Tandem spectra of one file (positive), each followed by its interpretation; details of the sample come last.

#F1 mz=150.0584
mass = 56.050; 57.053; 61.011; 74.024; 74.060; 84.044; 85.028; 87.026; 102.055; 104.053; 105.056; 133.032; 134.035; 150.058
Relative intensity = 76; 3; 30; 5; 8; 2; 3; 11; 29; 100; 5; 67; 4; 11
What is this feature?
Neutral formula C5H11NO2S ([M+H]+); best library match Methionine, SMILES CSCCC(N)C(=O)O. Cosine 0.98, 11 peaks. Retention 22 s.
Assigned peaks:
- m/z 56.050 C3H6N+ (loss of C2H6O2S)
- m/z 61.011 C2H5S+ (loss of C3H7NO2)
- m/z 74.024 C2H4NO2+ (loss of C3H8S)
- m/z 74.060 C3H8NO+ (loss of C2H4OS)
- m/z 84.044 C4H6NO+ (loss of CH6OS)
- m/z 85.028 C4H5O2+ (loss of CH7NS)
- m/z 87.026 C4H7S+ (loss of CH5NO2)
- m/z 102.055 C4H8NO2+ (loss of CH4S)
- m/z 104.053 C4H10NS+ (loss of CH2O2)
- m/z 133.032 C5H9O2S+ (loss of NH3)
- m/z 150.058 C5H12NO2S+ (precursor)

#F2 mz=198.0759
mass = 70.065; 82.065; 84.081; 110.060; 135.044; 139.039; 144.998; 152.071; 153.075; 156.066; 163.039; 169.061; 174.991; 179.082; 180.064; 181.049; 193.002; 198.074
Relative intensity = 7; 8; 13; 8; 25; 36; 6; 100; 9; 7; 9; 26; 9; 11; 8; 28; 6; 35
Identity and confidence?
Likely formula C9H11NO4 ([M+H]+, ion C9H12NO4+). (p = 0.95). Retention 22 s.
Possible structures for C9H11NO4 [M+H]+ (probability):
- dopa, NC(Cc1ccc(O)c(O)c1)C(=O)O (46%)
- 2-amino-3-(2,4-dihydroxyphenyl)propanoic acid, NC(Cc1ccc(O)cc1O)C(=O)O (4%)
- not listed (50%)
Assigned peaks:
- m/z 70.065 C4H8N+
- m/z 82.065 C5H8N+
- m/z 84.081 C5H10N+
- m/z 110.060 C6H8NO+ (loss of C3H4O3)
- m/z 135.044 C8H7O2+ (loss of CH5NO2)
- m/z 139.039 C7H7O3+ (loss of C2H5NO)
- m/z 152.071 C8H10NO2+ (loss of CH2O2)
- m/z 156.066 C7H10NO3+ (loss of C2H2O)
- m/z 163.039 C9H7O3+ (loss of H2O + NH3)
- m/z 181.049 C9H9O4+ (loss of NH3)
- m/z 198.074 C9H12NO4+ (precursor)

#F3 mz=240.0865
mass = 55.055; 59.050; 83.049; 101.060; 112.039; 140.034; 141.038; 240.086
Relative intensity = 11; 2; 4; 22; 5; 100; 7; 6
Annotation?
Composition C11H14NO5+; not identified further. (p = 1.00). Retention 23 s.
Assigned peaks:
- m/z 55.055 C4H7+
- m/z 83.049 C5H7O+
- m/z 101.060 C5H9O2+
- m/z 112.039 C5H6NO2+
- m/z 140.034 C6H6NO3+
- m/z 240.086 C11H14NO5+ (precursor)

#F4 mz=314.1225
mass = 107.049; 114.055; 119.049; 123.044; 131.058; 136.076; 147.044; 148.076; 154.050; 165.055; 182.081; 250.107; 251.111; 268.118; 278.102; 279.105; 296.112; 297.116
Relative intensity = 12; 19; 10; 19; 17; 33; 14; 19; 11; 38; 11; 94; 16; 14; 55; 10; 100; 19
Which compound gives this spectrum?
Likely formula C14H19NO7 ([M+H]+, ion C14H20NO7+). (p = 1.00). Retention 24 s.
Possible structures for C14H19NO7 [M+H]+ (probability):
- O=C(O)C(Cc1ccc(O)cc1)NCC1(O)OCC(O)C1O (in silico) (13%)
- O=C(O)C(Cc1ccc(O)cc1)NCC(=O)C(O)C(O)CO (in silico) (6%)
- not listed (81%)
Assigned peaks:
- m/z 107.049 C7H7O+
- m/z 114.055 C5H8NO2+
- m/z 119.049 C8H7O+
- m/z 123.044 C7H7O2+
- m/z 136.076 C8H10NO+
- m/z 147.044 C9H7O2+
- m/z 148.076 C9H10NO+
- m/z 154.050 C7H8NO3+
- m/z 165.055 C9H9O3+
- m/z 182.081 C9H12NO3+
- m/z 250.107 C13H16NO4+ (loss of CH2O2 + H2O)
- m/z 268.118 C13H18NO5+ (loss of CH2O2)
- m/z 278.102 C14H16NO5+ (loss of 2 H2O)
- m/z 296.112 C14H18NO6+ (loss of H2O)

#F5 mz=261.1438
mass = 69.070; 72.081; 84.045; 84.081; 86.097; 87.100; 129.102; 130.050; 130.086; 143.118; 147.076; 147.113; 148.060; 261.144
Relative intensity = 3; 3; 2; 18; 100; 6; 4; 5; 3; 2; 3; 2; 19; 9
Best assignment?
Level 2: Leu-Glu | C11H20N2O5 | [M+H]+ | CC(C)CC(N)C(=O)NC(CCC(=O)O)C(=O)O A positional isomer or stereoisomer could give the same spectrum. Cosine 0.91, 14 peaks. Retention 25 s.
Assigned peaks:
- m/z 69.070 C5H9+
- m/z 72.081 C4H10N+
- m/z 84.045 C4H6NO+
- m/z 84.081 C5H10N+
- m/z 86.097 C5H12N+
- m/z 129.102 C6H13N2O+
- m/z 130.050 C5H8NO3+
- m/z 130.086 C6H12NO2+
- m/z 143.118 C7H15N2O+
- m/z 147.076 C5H11N2O3+
- m/z 147.113 C6H15N2O2+
- m/z 148.060 C5H10NO4+
- m/z 261.144 C11H21N2O5+ (precursor)

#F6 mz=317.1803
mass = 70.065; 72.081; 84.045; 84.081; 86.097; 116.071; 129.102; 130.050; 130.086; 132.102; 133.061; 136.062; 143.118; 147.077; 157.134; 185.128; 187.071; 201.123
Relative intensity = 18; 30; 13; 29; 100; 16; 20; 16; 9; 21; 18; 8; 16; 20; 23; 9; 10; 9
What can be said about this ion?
Likely formula C13H24N4O5 ([M+H]+, ion C13H25N4O5+). (p = 0.96). Retention 26 s.
Assigned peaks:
- m/z 70.065 C4H8N+
- m/z 72.081 C4H10N+
- m/z 84.045 C4H6NO+
- m/z 84.081 C5H10N+
- m/z 86.097 C5H12N+
- m/z 116.071 C5H10NO2+
- m/z 129.102 C6H13N2O+
- m/z 130.050 C5H8NO3+
- m/z 130.086 C6H12NO2+
- m/z 132.102 C6H14NO2+
- m/z 133.061 C4H9N2O3+
- m/z 143.118 C7H15N2O+
- m/z 147.077 C5H11N2O3+
- m/z 157.134 C8H17N2O+
- m/z 185.128 C9H17N2O2+
- m/z 187.071 C7H11N2O4+
- m/z 201.123 C9H17N2O3+

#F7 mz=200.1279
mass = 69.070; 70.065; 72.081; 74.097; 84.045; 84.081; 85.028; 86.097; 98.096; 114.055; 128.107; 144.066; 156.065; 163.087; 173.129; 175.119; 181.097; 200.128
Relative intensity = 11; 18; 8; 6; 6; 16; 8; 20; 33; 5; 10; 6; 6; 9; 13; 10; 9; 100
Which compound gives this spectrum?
Composition C10H18NO3+; not identified further. (p = 0.99). Retention 27 s.
Assigned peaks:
- m/z 69.070 C5H9+
- m/z 70.065 C4H8N+
- m/z 72.081 C4H10N+
- m/z 74.097 C4H12N+
- m/z 84.045 C4H6NO+
- m/z 84.081 C5H10N+
- m/z 85.028 C4H5O2+
- m/z 86.097 C5H12N+
- m/z 98.096 C6H12N+
- m/z 114.055 C5H8NO2+ (loss of C5H10O)
- m/z 128.107 C7H14NO+ (loss of C3H4O2)
- m/z 144.066 C6H10NO3+ (loss of C4H8)
- m/z 156.065 C7H10NO3+ (loss of C3H8)
- m/z 200.128 C10H18NO3+ (precursor)

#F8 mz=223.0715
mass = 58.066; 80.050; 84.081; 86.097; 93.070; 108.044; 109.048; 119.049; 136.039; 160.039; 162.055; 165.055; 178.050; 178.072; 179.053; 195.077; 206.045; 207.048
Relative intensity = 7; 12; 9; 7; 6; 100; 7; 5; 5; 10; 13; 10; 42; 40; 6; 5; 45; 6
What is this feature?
Likely formula C10H10N2O4 ([M+H]+, ion C10H11N2O4+). (p = 0.71). Retention 28 s.
Assigned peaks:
- m/z 80.050 C5H6N+
- m/z 93.070 C7H9+
- m/z 108.044 C6H6NO+
- m/z 119.049 C8H7O+
- m/z 136.039 C7H6NO2+ (loss of C3H5NO2)
- m/z 160.039 C9H6NO2+ (loss of CH5NO2)
- m/z 162.055 C9H8NO2+ (loss of CH3NO2)
- m/z 165.055 C9H9O3+ (loss of CH2N2O)
- m/z 178.050 C9H8NO3+ (loss of CH3NO)
- m/z 195.077 C9H11N2O3+ (loss of CO)
- m/z 206.045 C10H8NO4+ (loss of NH3)

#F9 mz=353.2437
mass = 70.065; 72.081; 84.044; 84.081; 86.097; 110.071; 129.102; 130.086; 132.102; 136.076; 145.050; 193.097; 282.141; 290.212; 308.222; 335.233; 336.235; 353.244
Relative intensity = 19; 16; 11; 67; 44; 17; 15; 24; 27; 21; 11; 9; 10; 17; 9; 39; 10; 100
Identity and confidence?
Likely formula C19H32N2O4 ([M+H]+, ion C19H33N2O4+). (p = 0.79). Retention 28 s.
Assigned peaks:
- m/z 70.065 C4H8N+
- m/z 72.081 C4H10N+
- m/z 84.044 C4H6NO+
- m/z 84.081 C5H10N+
- m/z 86.097 C5H12N+
- m/z 129.102 C6H13N2O+
- m/z 130.086 C6H12NO2+
- m/z 132.102 C6H14NO2+
- m/z 136.076 C8H10NO+
- m/z 145.050 C6H9O4+
- m/z 193.097 C10H13N2O2+
- m/z 290.212 C18H28NO2+ (loss of CH5NO2)
- m/z 308.222 C18H30NO3+ (loss of CH3NO)
- m/z 335.233 C19H31N2O3+ (loss of H2O)
- m/z 353.244 C19H33N2O4+ (precursor)

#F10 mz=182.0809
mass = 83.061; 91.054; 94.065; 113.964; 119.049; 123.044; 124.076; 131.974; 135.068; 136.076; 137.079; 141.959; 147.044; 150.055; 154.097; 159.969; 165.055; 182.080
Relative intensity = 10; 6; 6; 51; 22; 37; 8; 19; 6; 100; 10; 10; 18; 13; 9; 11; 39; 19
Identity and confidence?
C9H11NO3, seen as [M+H]+; assigned to Tyrosine, NC(Cc1ccc(O)cc1)C(=O)O. (p = 0.91). Retention 28 s.
Possible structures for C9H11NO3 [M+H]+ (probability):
- Tyrosine, NC(Cc1ccc(O)cc1)C(=O)O (91%)
- not listed (9%)
Assigned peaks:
- m/z 91.054 C7H7+ benzyl/tropylium
- m/z 94.065 C6H8N+ (loss of C3H4O3)
- m/z 119.049 C8H7O+ (loss of CH5NO2)
- m/z 123.044 C7H7O2+ (loss of C2H5NO)
- m/z 124.076 C7H10NO+ (loss of C2H2O2)
- m/z 136.076 C8H10NO+ tyrosine immonium
- m/z 147.044 C9H7O2+ (loss of H2O + NH3)
- m/z 150.055 C8H8NO2+ (loss of CH4O)
- m/z 165.055 C9H9O3+ (loss of NH3)
- m/z 182.080 C9H12NO3+ (precursor)

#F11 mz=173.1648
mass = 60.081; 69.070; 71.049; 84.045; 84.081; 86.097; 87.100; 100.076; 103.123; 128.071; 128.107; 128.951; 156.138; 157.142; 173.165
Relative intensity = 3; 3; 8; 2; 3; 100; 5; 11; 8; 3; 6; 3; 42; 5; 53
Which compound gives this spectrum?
Likely formula C9H20N2O ([M+H]+, ion C9H21N2O+). (p = 0.98). Retention 30 s.
Possible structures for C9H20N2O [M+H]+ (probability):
- N-(5-aminopentyl)butanamide, CCCC(=O)NCCCCCN (in silico) (11%)
- N-(5-aminopentyl)-2-methylpropanamide, CC(C)C(=O)NCCCCCN (5%)
- not listed (84%)
Assigned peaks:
- m/z 71.049 C4H7O+
- m/z 86.097 C5H12N+ (loss of C4H9NO)
- m/z 100.076 C5H10NO+ (loss of C4H11N)
- m/z 103.123 C5H15N2+ (loss of C4H6O)
- m/z 128.107 C7H14NO+ (loss of C2H7N)
- m/z 156.138 C9H18NO+ (loss of NH3)
- m/z 173.165 C9H21N2O+ (precursor)

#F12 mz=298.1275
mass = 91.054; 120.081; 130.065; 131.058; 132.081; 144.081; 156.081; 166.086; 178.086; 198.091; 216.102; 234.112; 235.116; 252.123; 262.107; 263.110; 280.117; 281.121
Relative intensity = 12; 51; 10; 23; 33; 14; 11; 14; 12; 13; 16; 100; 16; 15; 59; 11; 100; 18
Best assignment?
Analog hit: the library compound | O=CC(NC(Cc1ccccc1)C(=O)O)C(O)C(O)C(O)CO | [M+H]+ | delta -30.0106 | -CH2O. Likely C14H19NO6, observed as [M+H]+. Treat the relationship as a lead only. Retention 33 s.
Assigned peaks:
- m/z 91.054 C7H7+
- m/z 120.081 C8H10N+
- m/z 130.065 C9H8N+
- m/z 132.081 C9H10N+
- m/z 144.081 C10H10N+
- m/z 156.081 C11H10N+
- m/z 166.086 C9H12NO2+
- m/z 178.086 C10H12NO2+
- m/z 198.091 C13H12NO+
- m/z 216.102 C13H14NO2+ (loss of CH6O4)
- m/z 234.112 C13H16NO3+ (loss of CH2O2 + H2O)
- m/z 252.123 C13H18NO4+ (loss of CH2O2)
- m/z 262.107 C14H16NO4+ (loss of 2 H2O)
- m/z 280.117 C14H18NO5+ (loss of H2O)

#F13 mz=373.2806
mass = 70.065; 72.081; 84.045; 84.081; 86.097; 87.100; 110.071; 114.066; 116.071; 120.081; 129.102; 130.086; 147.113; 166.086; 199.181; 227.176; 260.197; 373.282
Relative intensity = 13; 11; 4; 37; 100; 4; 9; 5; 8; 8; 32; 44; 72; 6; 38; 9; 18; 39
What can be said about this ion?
Level 2: isoleucylisoleucyllysine | C18H36N4O4 | [M+H]+ | C(CCCCN)(NC(=O)C(NC(=O)C(N)C(C)CC)C(C)CC)C(=O)O Stereochemistry is not determined. Retention 35 s.
Assigned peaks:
- m/z 70.065 C4H8N+
- m/z 72.081 C4H10N+
- m/z 84.045 C4H6NO+
- m/z 84.081 C5H10N+
- m/z 86.097 C5H12N+
- m/z 110.071 C5H8N3+
- m/z 114.066 C4H8N3O+
- m/z 116.071 C5H10NO2+
- m/z 120.081 C8H10N+
- m/z 129.102 C6H13N2O+
- m/z 130.086 C6H12NO2+
- m/z 147.113 C6H15N2O2+
- m/z 199.181 C11H23N2O+
- m/z 227.176 C12H23N2O2+
- m/z 260.197 C12H26N3O3+
- m/z 373.282 C18H37N4O4+ (precursor)

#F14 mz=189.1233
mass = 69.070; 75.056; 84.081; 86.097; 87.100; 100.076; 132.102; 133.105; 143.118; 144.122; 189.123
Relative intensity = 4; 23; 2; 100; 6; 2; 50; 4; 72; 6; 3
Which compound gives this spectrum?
Likely formula C8H16N2O3 ([M+H]+, ion C8H17N2O3+). Class: Carboxylic acids and derivatives. (p = 0.96). Retention 36 s.
Possible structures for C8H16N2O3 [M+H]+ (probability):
- Gly-Ile, CCC(C)C(NC(=O)CN)C(=O)O (15%)
- Gly-Leu, CC(C)CC(NC(=O)CN)C(=O)O (12%)
- not listed (73%)
Assigned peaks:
- m/z 69.070 C5H9+
- m/z 75.056 C2H7N2O+
- m/z 86.097 C5H12N+
- m/z 132.102 C6H14NO2+ (loss of C2H3NO)
- m/z 143.118 C7H15N2O+ (loss of CH2O2)
- m/z 189.123 C8H17N2O3+ (precursor)

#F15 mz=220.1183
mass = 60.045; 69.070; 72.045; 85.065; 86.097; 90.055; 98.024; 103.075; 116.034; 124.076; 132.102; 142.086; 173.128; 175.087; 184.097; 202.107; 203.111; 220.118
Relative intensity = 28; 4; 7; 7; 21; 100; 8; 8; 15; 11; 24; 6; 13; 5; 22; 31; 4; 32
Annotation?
[M+H]+ of C9H17NO5. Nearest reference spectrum pantothenic acid, CC(C)(CO)C(O)C(=O)NCCC(=O)O; the fit is partial, so an isomer is as likely. Retention 36 s.
Assigned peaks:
- m/z 69.070 C5H9+
- m/z 72.045 C3H6NO+
- m/z 85.065 C5H9O+
- m/z 86.097 C5H12N+
- m/z 90.055 C3H8NO2+
- m/z 98.024 C4H4NO2+
- m/z 103.075 C5H11O2+
- m/z 116.034 C4H6NO3+
- m/z 124.076 C7H10NO+ (loss of C2H8O4)
- m/z 142.086 C7H12NO2+ (loss of C2H6O3)
- m/z 184.097 C9H14NO3+ (loss of 2 H2O)
- m/z 202.107 C9H16NO4+ (loss of H2O)
- m/z 220.118 C9H18NO5+ (precursor)

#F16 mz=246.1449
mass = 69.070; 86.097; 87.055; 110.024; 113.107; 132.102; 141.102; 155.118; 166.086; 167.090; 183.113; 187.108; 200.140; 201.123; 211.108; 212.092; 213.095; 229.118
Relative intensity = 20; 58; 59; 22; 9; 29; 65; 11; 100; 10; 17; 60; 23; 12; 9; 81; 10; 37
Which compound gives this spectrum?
Likely formula C10H19N3O4 ([M+H]+, ion C10H20N3O4+). Class: Carboxylic acids and derivatives. (p = 0.98). Retention 37 s.
Possible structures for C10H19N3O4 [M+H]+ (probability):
- Asparaginyl-Isoleucine, CCC(C)C(NC(=O)C(N)CC(N)=O)C(=O)O (18%)
- Asn-Leu, CC(C)CC(NC(=O)C(N)CC(N)=O)C(=O)O (4%)
- not listed (78%)
Assigned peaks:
- m/z 69.070 C5H9+
- m/z 86.097 C5H12N+
- m/z 87.055 C3H7N2O+
- m/z 110.024 C5H4NO2+
- m/z 113.107 C6H13N2+
- m/z 132.102 C6H14NO2+
- m/z 141.102 C7H13N2O+
- m/z 155.118 C8H15N2O+ (loss of C2H5NO3)
- m/z 166.086 C9H12NO2+ (loss of CH8N2O2)
- m/z 183.113 C9H15N2O2+ (loss of CH5NO2)
- m/z 187.108 C8H15N2O3+ (loss of C2H5NO)
- m/z 200.140 C9H18N3O2+ (loss of CH2O2)
- m/z 201.123 C9H17N2O3+ (loss of CH3NO)
- m/z 211.108 C10H15N2O3+ (loss of H2O + NH3)
- m/z 229.118 C10H17N2O4+ (loss of NH3)

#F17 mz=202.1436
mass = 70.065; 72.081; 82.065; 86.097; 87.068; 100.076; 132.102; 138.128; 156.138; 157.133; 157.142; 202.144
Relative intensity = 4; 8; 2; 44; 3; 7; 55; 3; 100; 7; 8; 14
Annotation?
Likely formula C10H19NO3 ([M+H]+, ion C10H20NO3+). Class: Carboxylic acids and derivatives. (p = 0.98). Retention 37 s.
Assigned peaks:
- m/z 70.065 C4H8N+
- m/z 72.081 C4H10N+
- m/z 86.097 C5H12N+
- m/z 100.076 C5H10NO+
- m/z 132.102 C6H14NO2+ (loss of C4H6O)
- m/z 156.138 C9H18NO+ (loss of CH2O2)
- m/z 202.144 C10H20NO3+ (precursor)

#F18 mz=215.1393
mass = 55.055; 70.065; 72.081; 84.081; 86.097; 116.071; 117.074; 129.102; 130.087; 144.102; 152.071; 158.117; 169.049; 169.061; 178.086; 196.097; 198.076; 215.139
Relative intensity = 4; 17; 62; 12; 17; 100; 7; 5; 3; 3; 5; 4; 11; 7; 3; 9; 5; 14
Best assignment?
Level 3: C10H18N2O3 | [M+H]+ | Valylproline or isomer | CC(C)C(N)C(=O)N1CCCC1C(=O)O. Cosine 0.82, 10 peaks. Retention 37 s.
Assigned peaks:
- m/z 55.055 C4H7+
- m/z 70.065 C4H8N+
- m/z 72.081 C4H10N+
- m/z 84.081 C5H10N+
- m/z 86.097 C5H12N+
- m/z 116.071 C5H10NO2+ (loss of C5H9NO)
- m/z 129.102 C6H13N2O+ (loss of C4H6O2)
- m/z 130.087 C6H12NO2+ (loss of C4H7NO)
- m/z 152.071 C8H10NO2+ (loss of C2H9NO)
- m/z 215.139 C10H19N2O3+ (precursor)

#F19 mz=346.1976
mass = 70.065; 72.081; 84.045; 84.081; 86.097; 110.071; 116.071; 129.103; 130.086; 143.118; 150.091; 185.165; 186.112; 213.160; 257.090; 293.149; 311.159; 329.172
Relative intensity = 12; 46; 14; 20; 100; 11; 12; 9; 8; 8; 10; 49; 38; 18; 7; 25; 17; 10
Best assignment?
Likely formula C15H27N3O6 ([M+H]+, ion C15H28N3O6+). Class: Polypeptides. (p = 0.98). Retention 38 s.
Possible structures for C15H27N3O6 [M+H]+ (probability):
- Val-Leu-Asp, CC(C)CC(NC(=O)C(N)C(C)C)C(=O)NC(CC(=O)O)C(=O)O (7%)
- Val-Ile-Asp, CCC(C)C(NC(=O)C(N)C(C)C)C(=O)NC(CC(=O)O)C(=O)O (4%)
- not listed (89%)
Assigned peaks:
- m/z 70.065 C4H8N+
- m/z 72.081 C4H10N+
- m/z 84.045 C4H6NO+
- m/z 84.081 C5H10N+
- m/z 86.097 C5H12N+
- m/z 110.071 C5H8N3+
- m/z 116.071 C5H10NO2+
- m/z 129.103 C6H13N2O+
- m/z 130.086 C6H12NO2+
- m/z 143.118 C7H15N2O+
- m/z 150.091 C9H12NO+
- m/z 185.165 C10H21N2O+
- m/z 186.112 C9H16NO3+
- m/z 213.160 C11H21N2O2+
- m/z 293.149 C15H21N2O4+ (loss of 2 H2O + NH3)
- m/z 311.159 C15H23N2O5+ (loss of H2O + NH3)
- m/z 329.172 C15H25N2O6+ (loss of NH3)

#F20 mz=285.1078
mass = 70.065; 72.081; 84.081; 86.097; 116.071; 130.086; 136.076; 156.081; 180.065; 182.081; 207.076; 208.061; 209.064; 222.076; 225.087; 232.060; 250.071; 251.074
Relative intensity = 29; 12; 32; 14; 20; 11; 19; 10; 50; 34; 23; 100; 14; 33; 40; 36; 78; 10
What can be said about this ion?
Composition C12H17N2O6+; not identified further. (p = 0.99). Retention 38 s.
Assigned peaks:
- m/z 70.065 C4H8N+
- m/z 72.081 C4H10N+
- m/z 84.081 C5H10N+
- m/z 86.097 C5H12N+
- m/z 116.071 C5H10NO2+
- m/z 130.086 C6H12NO2+
- m/z 136.076 C8H10NO+
- m/z 156.081 C11H10N+
- m/z 180.065 C9H10NO3+
- m/z 182.081 C9H12NO3+
- m/z 207.076 C10H11N2O3+ (loss of C2H6O3)
- m/z 208.061 C10H10NO4+ (loss of C2H7NO2)
- m/z 222.076 C11H12NO4+ (loss of CH5NO2)
- m/z 225.087 C10H13N2O4+ (loss of C2H4O2)
- m/z 232.060 C12H10NO4+ (loss of 2 H2O + NH3)
- m/z 250.071 C12H12NO5+ (loss of H2O + NH3)

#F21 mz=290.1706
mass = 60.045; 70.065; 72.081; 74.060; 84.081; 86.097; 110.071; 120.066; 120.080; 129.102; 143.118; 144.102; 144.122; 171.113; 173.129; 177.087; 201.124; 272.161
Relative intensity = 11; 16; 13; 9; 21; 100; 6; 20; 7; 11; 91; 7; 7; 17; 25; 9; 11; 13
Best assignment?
Likely formula C12H23N3O5 ([M+H]+, ion C12H24N3O5+). (p = 0.95). Retention 39 s.
Possible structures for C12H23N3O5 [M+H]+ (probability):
- Leu-Ser-Ala, CC(C)CC(N)C(=O)NC(CO)C(=O)NC(C)C(=O)O (8%)
- Ser-Leu-Ala, CC(C)CC(NC(=O)C(N)CO)C(=O)NC(C)C(=O)O (7%)
- Gly-Leu-Thr, CC(C)CC(NC(=O)CN)C(=O)NC(C(=O)O)C(C)O (6%)
- not listed (79%)
Assigned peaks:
- m/z 60.045 C2H6NO+
- m/z 70.065 C4H8N+
- m/z 72.081 C4H10N+
- m/z 74.060 C3H8NO+
- m/z 84.081 C5H10N+
- m/z 86.097 C5H12N+
- m/z 110.071 C5H8N3+
- m/z 120.066 C4H10NO3+
- m/z 120.080 C8H10N+
- m/z 129.102 C6H13N2O+
- m/z 143.118 C7H15N2O+
- m/z 144.102 C7H14NO2+
- m/z 171.113 C8H15N2O2+
- m/z 173.129 C8H17N2O2+
- m/z 177.087 C6H13N2O4+
- m/z 201.124 C9H17N2O3+ (loss of C3H7NO2)
- m/z 272.161 C12H22N3O4+ (loss of H2O)

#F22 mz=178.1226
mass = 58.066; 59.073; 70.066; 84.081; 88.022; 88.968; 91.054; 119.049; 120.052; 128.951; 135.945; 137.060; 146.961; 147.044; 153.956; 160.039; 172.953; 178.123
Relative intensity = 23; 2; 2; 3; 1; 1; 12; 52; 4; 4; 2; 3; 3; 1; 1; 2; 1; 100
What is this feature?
Composition C11H16NO+; not identified further. (p = 1.00). Retention 40 s.
Possible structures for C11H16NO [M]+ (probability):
- (2-formylphenyl)methyl-trimethylazanium, C[N+](C)(C)Cc1ccccc1C=O (38%)
- (3-formylphenyl)methyl-trimethylazanium, C[N+](C)(C)Cc1cccc(C=O)c1 (18%)
- trimethyl(phenacyl)azanium, C[N+](C)(C)CC(=O)c1ccccc1 (8%)
- (4-formylphenyl)methyl-trimethylazanium, C[N+](C)(C)Cc1ccc(C=O)cc1 (5%)
- not listed (31%)
Assigned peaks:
- m/z 58.066 C3H8N+
- m/z 70.066 C4H8N+
- m/z 84.081 C5H10N+ (loss of C6H6O)
- m/z 91.054 C7H7+ (loss of C4H9NO)
- m/z 119.049 C8H7O+ (loss of C3H9N)
- m/z 178.123 C11H16NO+ (precursor)

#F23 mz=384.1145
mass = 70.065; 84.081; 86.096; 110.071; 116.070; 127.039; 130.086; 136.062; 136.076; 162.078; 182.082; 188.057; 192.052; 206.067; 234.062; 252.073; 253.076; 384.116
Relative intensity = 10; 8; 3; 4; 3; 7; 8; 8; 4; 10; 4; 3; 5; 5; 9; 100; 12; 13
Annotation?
Tentative: S-N6-succinyladenosine (C14H17N5O8, [M+H]+), O=C(O)CC(Nc1ncnc2c1ncn2C1OC(CO)C(O)C1O)C(=O)O, or a close isomer. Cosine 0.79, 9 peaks. Retention 40 s.
Assigned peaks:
- m/z 136.062 C5H6N5+
- m/z 162.078 C7H8N5+
- m/z 188.057 C8H6N5O+
- m/z 192.052 C7H6N5O2+
- m/z 252.073 C9H10N5O4+
- m/z 384.116 C14H18N5O8+ (precursor)

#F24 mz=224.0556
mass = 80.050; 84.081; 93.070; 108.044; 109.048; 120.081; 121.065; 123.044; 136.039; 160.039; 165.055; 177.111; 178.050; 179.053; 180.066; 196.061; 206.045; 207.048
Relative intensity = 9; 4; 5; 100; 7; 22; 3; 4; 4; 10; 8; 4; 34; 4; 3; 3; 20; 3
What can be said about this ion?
Likely formula C10H9NO5 ([M+H]+, ion C10H10NO5+). (p = 0.74). Retention 41 s.
Possible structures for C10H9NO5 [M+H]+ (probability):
- O=Cc1ccc2n1C(CC(=O)O)C(=O)OC2 (in silico) (9%)
- O=C1C=CC(=NC(CC(=O)O)C(=O)O)C=C1 (in silico) (4%)
- not listed (87%)
Assigned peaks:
- m/z 80.050 C5H6N+
- m/z 93.070 C7H9+
- m/z 108.044 C6H6NO+
- m/z 123.044 C7H7O2+
- m/z 160.039 C9H6NO2+ (loss of CH2O2 + H2O)
- m/z 165.055 C9H9O3+ (loss of CHNO2)
- m/z 178.050 C9H8NO3+ (loss of CH2O2)
- m/z 206.045 C10H8NO4+ (loss of H2O)

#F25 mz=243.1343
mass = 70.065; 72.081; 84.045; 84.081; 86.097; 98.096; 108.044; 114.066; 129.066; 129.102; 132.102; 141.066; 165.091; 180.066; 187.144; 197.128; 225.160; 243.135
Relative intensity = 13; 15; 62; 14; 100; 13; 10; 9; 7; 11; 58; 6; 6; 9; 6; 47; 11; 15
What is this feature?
Composition C11H19N2O4+; not identified further. (p = 1.00). Retention 42 s.
Assigned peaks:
- m/z 70.065 C4H8N+
- m/z 72.081 C4H10N+
- m/z 84.045 C4H6NO+
- m/z 84.081 C5H10N+
- m/z 86.097 C5H12N+
- m/z 98.096 C6H12N+
- m/z 108.044 C6H6NO+
- m/z 129.066 C5H9N2O2+
- m/z 129.102 C6H13N2O+
- m/z 132.102 C6H14NO2+
- m/z 141.066 C6H9N2O2+
- m/z 165.091 C10H13O2+ (loss of CH6N2O2)
- m/z 180.066 C9H10NO3+ (loss of C2H9NO)
- m/z 187.144 C9H19N2O2+ (loss of C2O2)
- m/z 197.128 C10H17N2O2+ (loss of CH2O2)
- m/z 243.135 C11H19N2O4+ (precursor)

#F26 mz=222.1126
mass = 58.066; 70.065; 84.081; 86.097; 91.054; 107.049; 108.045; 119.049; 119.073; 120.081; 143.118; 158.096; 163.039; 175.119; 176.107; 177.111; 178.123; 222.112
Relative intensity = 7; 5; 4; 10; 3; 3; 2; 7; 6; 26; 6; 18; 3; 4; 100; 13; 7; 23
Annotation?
Likely formula C12H15NO3 ([M+H]+, ion C12H16NO3+). (p = 0.98). Retention 42 s.
Possible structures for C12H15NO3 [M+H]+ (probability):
- 3-phenyl-2-(propanoylamino)propanoic acid, CCC(=O)NC(Cc1ccccc1)C(=O)O (8%)
- 2-(2-oxopropylamino)-3-phenylpropanoic acid, CC(=O)CNC(Cc1ccccc1)C(=O)O (4%)
- not listed (88%)
Assigned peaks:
- m/z 70.065 C4H8N+
- m/z 84.081 C5H10N+
- m/z 86.097 C5H12N+
- m/z 119.049 C8H7O+
- m/z 120.081 C8H10N+
- m/z 158.096 C11H12N+ (loss of CH2O2 + H2O)
- m/z 176.107 C11H14NO+ (loss of CH2O2)
- m/z 178.123 C11H16NO+ (loss of CO2)
- m/z 222.112 C12H16NO3+ (precursor)

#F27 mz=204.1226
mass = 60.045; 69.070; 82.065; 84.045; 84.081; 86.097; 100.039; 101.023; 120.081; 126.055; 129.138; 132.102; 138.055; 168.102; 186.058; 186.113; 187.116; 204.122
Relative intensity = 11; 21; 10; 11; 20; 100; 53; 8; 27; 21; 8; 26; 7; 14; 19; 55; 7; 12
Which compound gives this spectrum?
Composition C9H18NO4+; not identified further. (p = 1.00). Retention 45 s.
Assigned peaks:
- m/z 60.045 C2H6NO+
- m/z 69.070 C5H9+
- m/z 82.065 C5H8N+
- m/z 84.045 C4H6NO+
- m/z 84.081 C5H10N+
- m/z 86.097 C5H12N+
- m/z 100.039 C4H6NO2+
- m/z 101.023 C4H5O3+
- m/z 120.081 C8H10N+ (loss of CH8O4)
- m/z 126.055 C6H8NO2+ (loss of C3H10O2)
- m/z 132.102 C6H14NO2+ (loss of C3H4O2)
- m/z 138.055 C7H8NO2+ (loss of C2H10O2)
- m/z 168.102 C9H14NO2+ (loss of 2 H2O)
- m/z 186.113 C9H16NO3+ (loss of H2O)
- m/z 204.122 C9H18NO4+ (precursor)

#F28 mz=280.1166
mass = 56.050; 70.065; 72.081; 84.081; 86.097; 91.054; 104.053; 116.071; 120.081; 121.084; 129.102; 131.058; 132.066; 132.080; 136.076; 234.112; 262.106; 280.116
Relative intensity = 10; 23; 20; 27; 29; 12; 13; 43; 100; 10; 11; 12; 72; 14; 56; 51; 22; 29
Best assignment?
Ion formula probably C14H18NO5+. (p = 0.72). Retention 47 s.
Assigned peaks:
- m/z 56.050 C3H6N+
- m/z 70.065 C4H8N+
- m/z 72.081 C4H10N+
- m/z 84.081 C5H10N+
- m/z 86.097 C5H12N+
- m/z 91.054 C7H7+
- m/z 116.071 C5H10NO2+
- m/z 120.081 C8H10N+
- m/z 132.066 C5H10NO3+
- m/z 132.080 C9H10N+
- m/z 136.076 C8H10NO+
- m/z 234.112 C13H16NO3+ (loss of CH2O2)
- m/z 262.106 C14H16NO4+ (loss of H2O)
- m/z 280.116 C14H18NO5+ (precursor)

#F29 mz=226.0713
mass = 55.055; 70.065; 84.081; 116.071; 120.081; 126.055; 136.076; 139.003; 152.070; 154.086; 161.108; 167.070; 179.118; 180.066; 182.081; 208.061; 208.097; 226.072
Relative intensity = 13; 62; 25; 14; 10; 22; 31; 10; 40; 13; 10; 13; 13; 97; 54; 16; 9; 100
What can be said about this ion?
Likely formula C10H11NO5 ([M+H]+, ion C10H12NO5+). (p = 0.84). Retention 47 s.
Assigned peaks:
- m/z 55.055 C4H7+
- m/z 70.065 C4H8N+
- m/z 120.081 C8H10N+
- m/z 126.055 C6H8NO2+
- m/z 136.076 C8H10NO+ (loss of C2H2O4)
- m/z 152.070 C8H10NO2+ (loss of C2H2O3)
- m/z 154.086 C8H12NO2+ (loss of C2O3)
- m/z 167.070 C9H11O3+ (loss of CHNO2)
- m/z 180.066 C9H10NO3+ (loss of CH2O2)
- m/z 182.081 C9H12NO3+ (loss of CO2)
- m/z 208.061 C10H10NO4+ (loss of H2O)
- m/z 226.072 C10H12NO5+ (precursor)

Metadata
Species: Mus musculus
Mass spectrometer: Q Exactive
Study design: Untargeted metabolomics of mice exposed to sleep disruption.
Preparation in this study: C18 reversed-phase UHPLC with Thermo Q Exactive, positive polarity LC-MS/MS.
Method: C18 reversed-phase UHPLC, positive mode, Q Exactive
Strain: C57BL/6N
Treatment: sleep disruption (group not specified)
Data set: ONR MouseStudy
Accession: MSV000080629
